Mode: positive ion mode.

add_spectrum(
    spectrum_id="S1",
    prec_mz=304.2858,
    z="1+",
    peakList={89.8959: 4, 95.0878: 5, 123.1232: 3, 135.1152: 9, 139.1526: 5, 169.1809: 5, 171.1122: 4, 176.9508: 5, 202.1944: 4, 206.1612: 4, 210.1290: 4, 214.0240: 4, 217.0773: 6, 233.2235: 3, 235.0475: 4, 238.2488: 5, 239.2522: 3, 240.2678: (4, "C16H34N+"), 242.2411: 4, 244.2275: (3, "C14H30NO2+"), 245.9285: 5, 249.7696: 4, 251.2400: 5, 256.2584: 14, 260.1247: 4, 262.1185: 5, 268.2638: (46, "C17H34NO+"), 269.2629: 8, 270.2696: 4, 285.1336: 5, 286.2727: (57, "C17H36NO2+"), 287.2776: 8, 288.2916: 4, 289.1872: 5, 301.1048: 3, 304.2830: (100, "precursor")}
)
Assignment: Composition C17H38NO3+; not identified further. (p = 0.93). Eluted at 5.0 min.

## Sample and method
Species: Homo sapiens
MS platform: maXis
Extract: ethanol-water (1:1)
Material: skin swab
Clinical group: healthy
Method: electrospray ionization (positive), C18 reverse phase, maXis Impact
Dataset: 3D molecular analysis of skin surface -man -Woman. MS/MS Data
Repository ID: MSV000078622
